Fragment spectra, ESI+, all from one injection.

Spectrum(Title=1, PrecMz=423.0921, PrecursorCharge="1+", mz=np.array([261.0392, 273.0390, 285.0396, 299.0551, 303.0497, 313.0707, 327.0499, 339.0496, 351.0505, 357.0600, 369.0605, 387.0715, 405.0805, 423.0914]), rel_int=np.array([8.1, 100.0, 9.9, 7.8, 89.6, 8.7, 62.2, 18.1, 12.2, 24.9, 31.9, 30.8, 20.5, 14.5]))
Level 2: Mangiferin | C19H18O11 | [M+H]+ | O=c1c2cc(O)c(O)cc2oc2cc(O)c(C3OC(CO)C(O)C(O)C3O)c(O)c12. Compound class: Organoheterocyclic compounds / Benzopyrans. Observed at 320 s.
Peak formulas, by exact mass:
  261.0392: C13H9O6+
  273.0390: C14H9O6+
  285.0396: C15H9O6+
  299.0551: C16H11O6+
  303.0497: C15H11O7+
  313.0707: C17H13O6+
  327.0499: C17H11O7+ (C2H8O4 lost)
  339.0496: C18H11O7+ (CH8O4 lost)
  351.0505: C19H11O7+ (H8O4 lost)
  357.0600: C18H13O8+ (CH6O3 lost)
  369.0605: C19H13O8+ (3 H2O lost)
  387.0715: C19H15O9+ (2 H2O lost)
  423.0914: C19H19O11+ (precursor)

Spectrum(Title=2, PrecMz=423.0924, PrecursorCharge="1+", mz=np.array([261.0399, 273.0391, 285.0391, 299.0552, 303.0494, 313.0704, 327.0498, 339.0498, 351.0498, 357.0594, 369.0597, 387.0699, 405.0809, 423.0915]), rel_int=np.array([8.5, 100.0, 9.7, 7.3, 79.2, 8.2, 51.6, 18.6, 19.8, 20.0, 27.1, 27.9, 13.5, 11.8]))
Mangiferin, C19H18O11, [M+H]+, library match (level 2). SMILES O=c1c2cc(O)c(O)cc2oc2cc(O)c(C3OC(CO)C(O)C(O)C3O)c(O)c12. (Benzopyrans). Observed at 326 s.
Peak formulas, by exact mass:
  261.0399: C13H9O6+
  273.0391: C14H9O6+
  285.0391: C15H9O6+
  299.0552: C16H11O6+
  303.0494: C15H11O7+
  313.0704: C17H13O6+
  327.0498: C17H11O7+ (C2H8O4 lost)
  339.0498: C18H11O7+ (CH8O4 lost)
  351.0498: C19H11O7+ (H8O4 lost)
  405.0809: C19H17O10+ (H2O lost)
  423.0915: C19H19O11+ (precursor)

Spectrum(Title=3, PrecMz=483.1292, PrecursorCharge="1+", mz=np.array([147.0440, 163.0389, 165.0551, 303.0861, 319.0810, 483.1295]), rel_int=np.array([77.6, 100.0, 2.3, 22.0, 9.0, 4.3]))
Ion formula C25H23O10+; adduct and structure open. Observed at 318 s.
Peak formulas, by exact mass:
  147.0440: C9H7O2+
  163.0389: C9H7O3+
  303.0861: C16H15O6+
  319.0810: C16H15O7+
  483.1295: C25H23O10+ (precursor)

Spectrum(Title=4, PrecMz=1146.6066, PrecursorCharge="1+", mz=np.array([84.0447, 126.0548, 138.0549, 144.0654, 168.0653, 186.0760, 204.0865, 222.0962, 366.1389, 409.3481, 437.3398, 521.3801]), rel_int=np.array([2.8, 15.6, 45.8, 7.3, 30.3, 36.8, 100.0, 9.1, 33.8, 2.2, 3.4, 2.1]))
Ion formula C56H92NO23+; adduct and structure open. Another ion of the same compound would help confirm this. Observed at 320 s.
Peak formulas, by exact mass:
  126.0548: C6H8NO2+
  138.0549: C7H8NO2+
  144.0654: C6H10NO3+
  168.0653: C8H10NO3+
  186.0760: C8H12NO4+
  204.0865: C8H14NO5+
  366.1389: C14H24NO10+

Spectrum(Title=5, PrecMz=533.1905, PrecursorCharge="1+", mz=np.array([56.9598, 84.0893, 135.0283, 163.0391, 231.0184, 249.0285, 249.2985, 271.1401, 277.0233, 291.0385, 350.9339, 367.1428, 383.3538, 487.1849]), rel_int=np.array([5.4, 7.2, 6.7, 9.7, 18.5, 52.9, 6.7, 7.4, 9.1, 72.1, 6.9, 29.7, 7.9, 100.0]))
Unknown. Observed at 320 s.

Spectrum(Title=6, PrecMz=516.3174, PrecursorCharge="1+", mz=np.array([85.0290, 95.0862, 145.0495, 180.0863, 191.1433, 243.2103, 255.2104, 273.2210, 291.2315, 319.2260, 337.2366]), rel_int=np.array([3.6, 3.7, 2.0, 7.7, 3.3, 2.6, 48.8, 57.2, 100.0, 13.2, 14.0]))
Ion C26H46NO9+, likely [M+NH4]+ of C26H42O9; structure open. Likely class: Prenol lipids. Observed at 322 s.
Candidates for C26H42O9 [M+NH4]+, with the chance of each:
  CC1(C(=O)OC2OC(CO)C(O)C(O)C2O)CCCC2(C)C3CCC4CC3(CCC12)CC4(O)CO, p=12%
  CC1(C(O)CO)CC=C2C(CCC3C(C)(C(=O)OC4OC(CO)C(O)C(O)C4O)CCCC23C)C1, p=5%
  other, p=83%
Peak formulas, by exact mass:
  180.0863: C6H14NO5+
  255.2104: C19H27+
  273.2210: C19H29O+
  291.2315: C19H31O2+

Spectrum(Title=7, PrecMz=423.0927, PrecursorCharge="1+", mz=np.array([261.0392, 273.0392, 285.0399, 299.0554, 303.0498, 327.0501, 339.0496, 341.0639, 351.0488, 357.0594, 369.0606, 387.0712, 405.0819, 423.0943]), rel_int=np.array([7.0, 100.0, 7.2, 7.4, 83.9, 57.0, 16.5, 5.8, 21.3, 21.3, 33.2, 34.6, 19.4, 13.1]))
[M+H]+ of Mangiferin (C19H18O11); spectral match. c12cc(O)c(O)cc1oc1cc(O)c(C3OC(CO)C(O)C(O)C3O)c(O)c1c2=O. Compound class: Benzopyrans. Observed at 317 s.
Peak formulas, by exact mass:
  261.0392: C13H9O6+
  273.0392: C14H9O6+
  285.0399: C15H9O6+
  299.0554: C16H11O6+
  303.0498: C15H11O7+
  327.0501: C17H11O7+ (C2H8O4 lost)
  339.0496: C18H11O7+ (CH8O4 lost)
  369.0606: C19H13O8+ (3 H2O lost)
  387.0712: C19H15O9+ (2 H2O lost)
  405.0819: C19H17O10+ (H2O lost)
  423.0943: C19H19O11+ (precursor)

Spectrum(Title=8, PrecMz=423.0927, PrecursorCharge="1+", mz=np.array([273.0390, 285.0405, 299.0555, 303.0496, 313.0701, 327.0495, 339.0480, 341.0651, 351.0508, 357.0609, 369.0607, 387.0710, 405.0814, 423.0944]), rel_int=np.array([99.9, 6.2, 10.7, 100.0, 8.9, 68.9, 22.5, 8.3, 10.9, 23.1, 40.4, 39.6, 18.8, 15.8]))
Mangiferin, C19H18O11, [M+H]+, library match (level 2). SMILES c1c(O)c(O)cc2c(=O)c3c(O)c(C4OC(CO)C(O)C(O)C4O)c(O)cc3oc12 No standard was run, so an isomer is possible. Compound class: Benzopyrans. Observed at 325 s.
Peak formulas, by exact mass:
  273.0390: C14H9O6+
  285.0405: C15H9O6+
  299.0555: C16H11O6+
  303.0496: C15H11O7+
  327.0495: C17H11O7+ (C2H8O4 lost)
  341.0651: C18H13O7+ (CH6O4 lost)
  351.0508: C19H11O7+ (H8O4 lost)
  357.0609: C18H13O8+ (CH6O3 lost)
  369.0607: C19H13O8+ (3 H2O lost)
  387.0710: C19H15O9+ (2 H2O lost)
  405.0814: C19H17O10+ (H2O lost)
  423.0944: C19H19O11+ (precursor)

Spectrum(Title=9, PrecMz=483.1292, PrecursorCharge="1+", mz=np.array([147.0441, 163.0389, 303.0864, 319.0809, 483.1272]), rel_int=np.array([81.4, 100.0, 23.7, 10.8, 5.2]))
Ion formula C25H23O10+; adduct and structure open. Observed at 317 s.
Peak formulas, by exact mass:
  147.0441: C9H7O2+
  163.0389: C9H7O3+
  303.0864: C16H15O6+
  319.0809: C16H15O7+
  483.1272: C25H23O10+ (precursor)

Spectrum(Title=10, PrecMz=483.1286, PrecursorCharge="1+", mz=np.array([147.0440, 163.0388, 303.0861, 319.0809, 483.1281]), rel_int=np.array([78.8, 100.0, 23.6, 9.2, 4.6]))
Ion formula C25H23O10+; adduct and structure open. Observed at 314 s.
Peak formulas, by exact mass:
  147.0440: C9H7O2+
  163.0388: C9H7O3+
  303.0861: C16H15O6+
  319.0809: C16H15O7+
  483.1281: C25H23O10+ (precursor)

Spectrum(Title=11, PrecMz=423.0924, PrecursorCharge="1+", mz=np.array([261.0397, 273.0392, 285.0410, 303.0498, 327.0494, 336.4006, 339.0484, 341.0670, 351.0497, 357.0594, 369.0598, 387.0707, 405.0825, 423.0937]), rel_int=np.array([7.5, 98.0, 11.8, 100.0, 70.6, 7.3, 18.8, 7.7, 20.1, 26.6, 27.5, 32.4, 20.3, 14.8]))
Mangiferin, C19H18O11, [M+H]+, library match (level 2). SMILES O=c1c2cc(O)c(O)cc2oc2cc(O)c(C3OC(CO)C(O)C(O)C3O)c(O)c12. (Organoheterocyclic compounds > Benzopyrans). Observed at 323 s.
Peak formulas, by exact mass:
  261.0397: C13H9O6+
  273.0392: C14H9O6+
  303.0498: C15H11O7+
  327.0494: C17H11O7+ (C2H8O4 lost)
  341.0670: C18H13O7+ (CH6O4 lost)
  351.0497: C19H11O7+ (H8O4 lost)
  387.0707: C19H15O9+ (2 H2O lost)
  405.0825: C19H17O10+ (H2O lost)
  423.0937: C19H19O11+ (precursor)

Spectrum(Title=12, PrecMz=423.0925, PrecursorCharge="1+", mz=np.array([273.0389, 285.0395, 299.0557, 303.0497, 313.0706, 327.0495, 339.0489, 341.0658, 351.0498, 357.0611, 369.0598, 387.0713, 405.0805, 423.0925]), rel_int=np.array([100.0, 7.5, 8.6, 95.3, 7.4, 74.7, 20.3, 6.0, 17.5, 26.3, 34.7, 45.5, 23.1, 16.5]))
Level 2: Mangiferin | C19H18O11 | [M+H]+ | O=c1c2cc(O)c(O)cc2oc2cc(O)c(C3OC(CO)C(O)C(O)C3O)c(O)c12. Compound class: Organoheterocyclic compounds > Benzopyrans. Observed at 322 s.
Peak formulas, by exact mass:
  273.0389: C14H9O6+
  285.0395: C15H9O6+
  299.0557: C16H11O6+
  303.0497: C15H11O7+
  313.0706: C17H13O6+
  327.0495: C17H11O7+ (C2H8O4 lost)
  341.0658: C18H13O7+ (CH6O4 lost)
  351.0498: C19H11O7+ (H8O4 lost)
  357.0611: C18H13O8+ (CH6O3 lost)
  387.0713: C19H15O9+ (2 H2O lost)
  423.0925: C19H19O11+ (precursor)

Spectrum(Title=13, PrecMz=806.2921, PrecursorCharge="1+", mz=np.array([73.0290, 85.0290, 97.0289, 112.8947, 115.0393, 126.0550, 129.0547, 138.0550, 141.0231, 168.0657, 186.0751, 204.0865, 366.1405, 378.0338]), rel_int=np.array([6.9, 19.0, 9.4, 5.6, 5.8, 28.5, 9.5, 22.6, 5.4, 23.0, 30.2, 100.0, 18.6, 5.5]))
Ion formula C31H52NO23+; adduct and structure open. Likely class: Organooxygen compounds. Observed at 313 s.
Peak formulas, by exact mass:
  73.0290: C3H5O2+
  85.0290: C4H5O2+
  97.0289: C5H5O2+
  115.0393: C5H7O3+
  126.0550: C6H8NO2+
  129.0547: C6H9O3+
  138.0550: C7H8NO2+
  168.0657: C8H10NO3+
  204.0865: C8H14NO5+
  366.1405: C14H24NO10+

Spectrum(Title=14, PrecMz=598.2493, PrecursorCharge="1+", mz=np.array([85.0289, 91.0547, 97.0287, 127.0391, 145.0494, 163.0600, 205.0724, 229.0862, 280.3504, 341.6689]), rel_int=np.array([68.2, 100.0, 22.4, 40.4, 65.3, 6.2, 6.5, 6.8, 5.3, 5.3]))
Ion C28H40NO13+, likely [M+NH4]+ of C28H36O13; structure open. Observed at 313 s.
Peak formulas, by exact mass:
  85.0289: C4H5O2+
  91.0547: C7H7+
  97.0287: C5H5O2+
  127.0391: C6H7O3+
  145.0494: C6H9O4+
  163.0600: C6H11O5+
  229.0862: C14H13O3+

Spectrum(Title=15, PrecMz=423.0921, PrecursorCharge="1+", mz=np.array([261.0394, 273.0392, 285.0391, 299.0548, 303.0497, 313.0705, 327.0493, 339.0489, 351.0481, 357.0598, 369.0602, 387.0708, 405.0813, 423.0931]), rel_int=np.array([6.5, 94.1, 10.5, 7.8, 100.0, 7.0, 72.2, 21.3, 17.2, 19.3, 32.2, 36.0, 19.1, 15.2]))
[M+H]+, C19H18O11, O=c1c2cc(O)c(O)cc2oc2cc(O)c(C3OC(CO)C(O)C(O)C3O)c(O)c12, Mangiferin [level 2]. Class: Benzopyrans. Observed at 314 s.
Peak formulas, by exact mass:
  261.0394: C13H9O6+
  273.0392: C14H9O6+
  285.0391: C15H9O6+
  299.0548: C16H11O6+
  303.0497: C15H11O7+
  313.0705: C17H13O6+
  369.0602: C19H13O8+ (3 H2O lost)
  387.0708: C19H15O9+ (2 H2O lost)
  405.0813: C19H17O10+ (H2O lost)
  423.0931: C19H19O11+ (precursor)

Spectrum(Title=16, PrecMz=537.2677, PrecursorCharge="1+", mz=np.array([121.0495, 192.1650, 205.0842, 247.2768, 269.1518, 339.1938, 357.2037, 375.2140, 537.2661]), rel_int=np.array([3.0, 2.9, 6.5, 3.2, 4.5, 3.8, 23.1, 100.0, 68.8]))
Ion C26H42NaO10+, likely [M+Na]+ of C26H42O10; structure open. Likely class: Prenol lipids. Observed at 325 s.
Peak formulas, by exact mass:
  205.0842: C10H14NaO3+
  269.1518: C16H22NaO2+
  357.2037: C20H30NaO4+
  375.2140: C20H32NaO5+
  537.2661: C26H42NaO10+ (precursor)

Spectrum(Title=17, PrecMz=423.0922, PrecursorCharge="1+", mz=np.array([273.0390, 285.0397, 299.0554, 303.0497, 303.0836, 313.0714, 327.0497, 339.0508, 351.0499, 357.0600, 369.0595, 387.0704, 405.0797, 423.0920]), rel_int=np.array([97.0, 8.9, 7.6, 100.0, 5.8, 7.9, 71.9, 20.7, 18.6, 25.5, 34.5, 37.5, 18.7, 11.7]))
C19H18O11, seen as [M+H]+. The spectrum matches Mangiferin, Oc1cc2oc3cc(O)c(C4OC(CO)C(O)C(O)C4O)c(O)c3c(=O)c2cc1O (MSI level 2). (Benzopyrans). Observed at 312 s.
Peak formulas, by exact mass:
  273.0390: C14H9O6+
  285.0397: C15H9O6+
  299.0554: C16H11O6+
  303.0497: C15H11O7+
  313.0714: C17H13O6+
  327.0497: C17H11O7+ (C2H8O4 lost)
  339.0508: C18H11O7+ (CH8O4 lost)
  351.0499: C19H11O7+ (H8O4 lost)
  357.0600: C18H13O8+ (CH6O3 lost)
  387.0704: C19H15O9+ (2 H2O lost)
  423.0920: C19H19O11+ (precursor)

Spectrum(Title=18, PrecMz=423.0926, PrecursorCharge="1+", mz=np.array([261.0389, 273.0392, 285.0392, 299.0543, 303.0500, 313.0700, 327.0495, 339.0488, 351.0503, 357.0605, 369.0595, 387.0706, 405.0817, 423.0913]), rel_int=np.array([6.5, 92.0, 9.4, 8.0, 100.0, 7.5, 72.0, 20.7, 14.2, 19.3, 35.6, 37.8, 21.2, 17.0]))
Mangiferin, C19H18O11, [M+H]+, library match (level 2). SMILES O=c1c2cc(O)c(O)cc2oc2cc(O)c(C3OC(CO)C(O)C(O)C3O)c(O)c12. Compound class: Organoheterocyclic compounds > Benzopyrans. Observed at 318 s.
Peak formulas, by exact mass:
  261.0389: C13H9O6+
  273.0392: C14H9O6+
  285.0392: C15H9O6+
  303.0500: C15H11O7+
  327.0495: C17H11O7+ (C2H8O4 lost)
  351.0503: C19H11O7+ (H8O4 lost)
  357.0605: C18H13O8+ (CH6O3 lost)
  387.0706: C19H15O9+ (2 H2O lost)
  405.0817: C19H17O10+ (H2O lost)
  423.0913: C19H19O11+ (precursor)

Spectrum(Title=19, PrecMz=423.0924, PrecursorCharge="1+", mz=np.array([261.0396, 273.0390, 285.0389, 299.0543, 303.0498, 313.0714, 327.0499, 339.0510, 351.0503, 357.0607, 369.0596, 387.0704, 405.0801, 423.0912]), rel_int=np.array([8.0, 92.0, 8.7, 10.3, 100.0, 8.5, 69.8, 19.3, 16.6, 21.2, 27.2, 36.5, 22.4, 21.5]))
Putatively Mangiferin (C19H18O11, [M+H]+): O=c1c2cc(O)c(O)cc2oc2cc(O)c(C3OC(CO)C(O)C(O)C3O)c(O)c12. (Organoheterocyclic compounds / Benzopyrans). Observed at 316 s.
Peak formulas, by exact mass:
  261.0396: C13H9O6+
  273.0390: C14H9O6+
  285.0389: C15H9O6+
  303.0498: C15H11O7+
  313.0714: C17H13O6+
  327.0499: C17H11O7+ (C2H8O4 lost)
  339.0510: C18H11O7+ (CH8O4 lost)
  351.0503: C19H11O7+ (H8O4 lost)
  357.0607: C18H13O8+ (CH6O3 lost)
  423.0912: C19H19O11+ (precursor)

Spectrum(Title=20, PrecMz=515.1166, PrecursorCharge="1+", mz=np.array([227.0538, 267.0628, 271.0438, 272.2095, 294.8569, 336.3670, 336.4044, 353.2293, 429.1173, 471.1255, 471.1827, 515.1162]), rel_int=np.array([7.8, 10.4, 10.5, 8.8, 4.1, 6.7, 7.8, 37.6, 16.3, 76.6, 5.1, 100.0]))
Ion C23H24NaO12+, likely [M+Na]+ of C23H24O12; structure open. Observed at 327 s.
Candidates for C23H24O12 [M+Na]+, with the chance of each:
  O=C(O)CC(=O)OCC1OC(Oc2c(O)cc(O)cc2C=Cc2ccc(O)cc2)C(O)C(O)C1O (in silico), p=15%
  COc1cc(C=Cc2ccc(OC3OC(COC(=O)CC(=O)O)C(O)C(O)C3O)cc2)oc(=O)c1, p=9%
  other, p=76%
Peak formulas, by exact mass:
  227.0538: C8H12NaO6+
  267.0628: C14H12NaO4+
  271.0438: C9H12NaO8+
  429.1173: C20H22NaO9+ (C3H2O3 lost)
  471.1255: C22H24NaO10+ (CO2 lost)
  515.1162: C23H24NaO12+ (precursor)

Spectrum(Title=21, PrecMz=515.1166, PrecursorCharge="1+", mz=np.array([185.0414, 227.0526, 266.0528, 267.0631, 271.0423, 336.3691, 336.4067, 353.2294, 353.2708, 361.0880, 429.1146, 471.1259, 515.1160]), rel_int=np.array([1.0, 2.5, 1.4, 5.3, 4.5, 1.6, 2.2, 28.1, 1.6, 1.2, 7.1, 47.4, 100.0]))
Ion C23H24NaO12+, likely [M+Na]+ of C23H24O12; structure open. Observed at 327 s.
Candidates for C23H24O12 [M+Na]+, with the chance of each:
  O=C(O)CC(=O)OCC1OC(Oc2c(O)cc(O)cc2C=Cc2ccc(O)cc2)C(O)C(O)C1O (in silico), p=15%
  COc1cc(C=Cc2ccc(OC3OC(COC(=O)CC(=O)O)C(O)C(O)C3O)cc2)oc(=O)c1, p=9%
  other, p=76%
Peak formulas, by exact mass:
  227.0526: C8H12NaO6+
  267.0631: C14H12NaO4+
  271.0423: C9H12NaO8+
  471.1259: C22H24NaO10+ (CO2 lost)
  515.1160: C23H24NaO12+ (precursor)

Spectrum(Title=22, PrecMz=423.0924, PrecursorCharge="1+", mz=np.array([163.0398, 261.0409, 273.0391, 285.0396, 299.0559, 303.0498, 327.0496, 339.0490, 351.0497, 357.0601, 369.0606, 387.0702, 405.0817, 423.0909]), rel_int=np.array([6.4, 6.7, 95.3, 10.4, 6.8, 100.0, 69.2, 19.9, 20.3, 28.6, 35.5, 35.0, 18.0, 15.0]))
Neutral formula C19H18O11 ([M+H]+); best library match Mangiferin, SMILES O=c1c2cc(O)c(O)cc2oc2cc(O)c(C3OC(CO)C(O)C(O)C3O)c(O)c12. Stereochemistry is not determined. Belongs to Benzopyrans. Observed at 308 s.
Peak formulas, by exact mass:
  273.0391: C14H9O6+
  285.0396: C15H9O6+
  299.0559: C16H11O6+
  303.0498: C15H11O7+
  327.0496: C17H11O7+ (C2H8O4 lost)
  351.0497: C19H11O7+ (H8O4 lost)
  357.0601: C18H13O8+ (CH6O3 lost)
  369.0606: C19H13O8+ (3 H2O lost)
  405.0817: C19H17O10+ (H2O lost)
  423.0909: C19H19O11+ (precursor)

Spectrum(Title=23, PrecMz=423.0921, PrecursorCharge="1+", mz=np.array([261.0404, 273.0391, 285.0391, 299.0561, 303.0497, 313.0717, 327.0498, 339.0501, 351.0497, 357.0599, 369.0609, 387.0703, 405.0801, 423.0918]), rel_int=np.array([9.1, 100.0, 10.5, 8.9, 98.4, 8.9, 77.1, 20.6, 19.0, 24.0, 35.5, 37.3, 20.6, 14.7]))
Neutral formula C19H18O11 ([M+H]+); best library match Mangiferin, SMILES O=c1c2cc(O)c(O)cc2oc2cc(O)c(C3OC(CO)C(O)C(O)C3O)c(O)c12. (Organoheterocyclic compounds / Benzopyrans). Observed at 315 s.
Peak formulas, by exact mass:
  261.0404: C13H9O6+
  273.0391: C14H9O6+
  285.0391: C15H9O6+
  299.0561: C16H11O6+
  303.0497: C15H11O7+
  313.0717: C17H13O6+
  327.0498: C17H11O7+ (C2H8O4 lost)
  339.0501: C18H11O7+ (CH8O4 lost)
  351.0497: C19H11O7+ (H8O4 lost)
  357.0599: C18H13O8+ (CH6O3 lost)
  369.0609: C19H13O8+ (3 H2O lost)
  423.0918: C19H19O11+ (precursor)

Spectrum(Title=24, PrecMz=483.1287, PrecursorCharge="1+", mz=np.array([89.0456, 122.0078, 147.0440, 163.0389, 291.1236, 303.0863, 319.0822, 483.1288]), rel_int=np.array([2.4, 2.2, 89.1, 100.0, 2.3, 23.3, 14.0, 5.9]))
Ion formula C25H23O10+; adduct and structure open. Observed at 320 s.
Peak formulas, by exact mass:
  147.0440: C9H7O2+
  163.0389: C9H7O3+
  303.0863: C16H15O6+
  319.0822: C16H15O7+
  483.1288: C25H23O10+ (precursor)

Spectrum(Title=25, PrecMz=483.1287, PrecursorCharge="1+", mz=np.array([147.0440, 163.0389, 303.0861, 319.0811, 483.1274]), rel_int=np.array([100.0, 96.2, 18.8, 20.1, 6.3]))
Ion formula C25H23O10+; adduct and structure open. Observed at 315 s.
Peak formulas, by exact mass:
  147.0440: C9H7O2+
  163.0389: C9H7O3+
  303.0861: C16H15O6+
  319.0811: C16H15O7+
  483.1274: C25H23O10+ (precursor)

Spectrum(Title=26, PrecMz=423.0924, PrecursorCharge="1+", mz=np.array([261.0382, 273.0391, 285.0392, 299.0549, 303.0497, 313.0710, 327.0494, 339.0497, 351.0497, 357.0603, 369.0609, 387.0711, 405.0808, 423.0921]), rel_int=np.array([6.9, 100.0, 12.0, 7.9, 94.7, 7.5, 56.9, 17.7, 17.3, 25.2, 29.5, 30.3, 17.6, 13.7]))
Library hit: Mangiferin; C19H18O11; [M+H]+; O=c1c2cc(O)c(O)cc2oc2cc(O)c(C3OC(CO)C(O)C(O)C3O)c(O)c12. Belongs to Organoheterocyclic compounds > Benzopyrans. Observed at 310 s.
Peak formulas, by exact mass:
  273.0391: C14H9O6+
  285.0392: C15H9O6+
  299.0549: C16H11O6+
  303.0497: C15H11O7+
  313.0710: C17H13O6+
  327.0494: C17H11O7+ (C2H8O4 lost)
  339.0497: C18H11O7+ (CH8O4 lost)
  351.0497: C19H11O7+ (H8O4 lost)
  357.0603: C18H13O8+ (CH6O3 lost)
  369.0609: C19H13O8+ (3 H2O lost)
  387.0711: C19H15O9+ (2 H2O lost)
  423.0921: C19H19O11+ (precursor)

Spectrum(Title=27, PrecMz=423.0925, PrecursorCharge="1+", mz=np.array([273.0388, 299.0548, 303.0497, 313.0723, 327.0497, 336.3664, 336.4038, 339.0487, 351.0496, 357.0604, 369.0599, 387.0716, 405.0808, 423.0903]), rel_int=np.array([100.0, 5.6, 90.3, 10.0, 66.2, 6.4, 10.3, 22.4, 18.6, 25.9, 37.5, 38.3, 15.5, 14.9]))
Mangiferin, C19H18O11, [M+H]+, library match (level 2). SMILES O=c1c2cc(O)c(O)cc2oc2cc(O)c(C3OC(CO)C(O)C(O)C3O)c(O)c12. Compound class: Organoheterocyclic compounds > Benzopyrans. Observed at 327 s.
Peak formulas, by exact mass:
  273.0388: C14H9O6+
  299.0548: C16H11O6+
  303.0497: C15H11O7+
  327.0497: C17H11O7+ (C2H8O4 lost)
  351.0496: C19H11O7+ (H8O4 lost)
  357.0604: C18H13O8+ (CH6O3 lost)
  369.0599: C19H13O8+ (3 H2O lost)
  387.0716: C19H15O9+ (2 H2O lost)
  423.0903: C19H19O11+ (precursor)

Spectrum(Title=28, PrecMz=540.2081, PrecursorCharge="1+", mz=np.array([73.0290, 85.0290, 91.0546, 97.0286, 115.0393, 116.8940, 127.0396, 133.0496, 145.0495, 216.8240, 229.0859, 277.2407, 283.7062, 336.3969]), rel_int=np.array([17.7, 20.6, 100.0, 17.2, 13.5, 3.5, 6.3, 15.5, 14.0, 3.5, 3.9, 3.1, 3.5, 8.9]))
Ion C25H34NO12+, likely [M+NH4]+ of C25H30O12; structure open. Observed at 322 s.
Peak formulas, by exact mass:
  73.0290: C3H5O2+
  85.0290: C4H5O2+
  91.0546: C7H7+
  97.0286: C5H5O2+
  115.0393: C5H7O3+
  127.0396: C6H7O3+
  133.0496: C5H9O4+
  145.0495: C6H9O4+

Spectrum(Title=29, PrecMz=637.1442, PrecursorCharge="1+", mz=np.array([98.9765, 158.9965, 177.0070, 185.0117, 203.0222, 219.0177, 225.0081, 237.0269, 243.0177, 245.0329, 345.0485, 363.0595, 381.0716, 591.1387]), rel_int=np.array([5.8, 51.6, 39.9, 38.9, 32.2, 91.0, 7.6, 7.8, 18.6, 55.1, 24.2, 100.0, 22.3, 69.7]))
Unassigned. Observed at 312 s.

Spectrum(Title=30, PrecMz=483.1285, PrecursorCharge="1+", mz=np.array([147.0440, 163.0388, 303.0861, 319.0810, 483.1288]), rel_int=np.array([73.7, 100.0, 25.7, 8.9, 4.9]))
Ion formula C25H23O10+; adduct and structure open. Observed at 313 s.
Peak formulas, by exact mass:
  147.0440: C9H7O2+
  163.0388: C9H7O3+
  303.0861: C16H15O6+
  319.0810: C16H15O7+
  483.1288: C25H23O10+ (precursor)

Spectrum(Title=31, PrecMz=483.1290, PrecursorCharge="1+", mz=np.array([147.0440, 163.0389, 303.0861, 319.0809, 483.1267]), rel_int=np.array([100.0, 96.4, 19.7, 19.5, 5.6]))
Ion formula C25H23O10+; adduct and structure open. Observed at 316 s.
Peak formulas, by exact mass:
  147.0440: C9H7O2+
  163.0389: C9H7O3+
  303.0861: C16H15O6+
  319.0809: C16H15O7+
  483.1267: C25H23O10+ (precursor)

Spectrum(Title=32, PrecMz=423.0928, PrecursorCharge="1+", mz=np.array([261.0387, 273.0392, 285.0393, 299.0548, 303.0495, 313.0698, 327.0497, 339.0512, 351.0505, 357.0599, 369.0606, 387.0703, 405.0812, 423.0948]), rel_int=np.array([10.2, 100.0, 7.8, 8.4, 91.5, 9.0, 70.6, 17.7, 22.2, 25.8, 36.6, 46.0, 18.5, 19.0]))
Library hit: Mangiferin; C19H18O11; [M+H]+; O=c1c2cc(O)c(O)cc2oc2cc(O)c(C3OC(CO)C(O)C(O)C3O)c(O)c12. Class: Organoheterocyclic compounds / Benzopyrans. Observed at 324 s.
Peak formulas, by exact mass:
  273.0392: C14H9O6+
  285.0393: C15H9O6+
  299.0548: C16H11O6+
  303.0495: C15H11O7+
  327.0497: C17H11O7+ (C2H8O4 lost)
  339.0512: C18H11O7+ (CH8O4 lost)
  351.0505: C19H11O7+ (H8O4 lost)
  357.0599: C18H13O8+ (CH6O3 lost)
  369.0606: C19H13O8+ (3 H2O lost)
  405.0812: C19H17O10+ (H2O lost)
  423.0948: C19H19O11+ (precursor)

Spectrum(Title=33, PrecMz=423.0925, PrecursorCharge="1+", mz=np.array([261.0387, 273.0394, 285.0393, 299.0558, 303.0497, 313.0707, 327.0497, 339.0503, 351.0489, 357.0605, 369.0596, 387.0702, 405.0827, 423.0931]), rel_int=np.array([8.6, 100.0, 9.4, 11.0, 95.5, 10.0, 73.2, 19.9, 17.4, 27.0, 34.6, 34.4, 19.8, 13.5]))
[M+H]+, C19H18O11, O=c1c2cc(O)c(O)cc2oc2cc(O)c(C3OC(CO)C(O)C(O)C3O)c(O)c12, Mangiferin [level 2]. Compound class: Benzopyrans. Observed at 316 s.
Peak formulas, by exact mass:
  273.0394: C14H9O6+
  285.0393: C15H9O6+
  299.0558: C16H11O6+
  303.0497: C15H11O7+
  313.0707: C17H13O6+
  327.0497: C17H11O7+ (C2H8O4 lost)
  339.0503: C18H11O7+ (CH8O4 lost)
  357.0605: C18H13O8+ (CH6O3 lost)
  405.0827: C19H17O10+ (H2O lost)
  423.0931: C19H19O11+ (precursor)

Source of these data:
Organism or sample type: Cola nitida
Instrument: Orbitrap Fusion
Setting: botanical garden, adult live plants
Material: leaf
Project: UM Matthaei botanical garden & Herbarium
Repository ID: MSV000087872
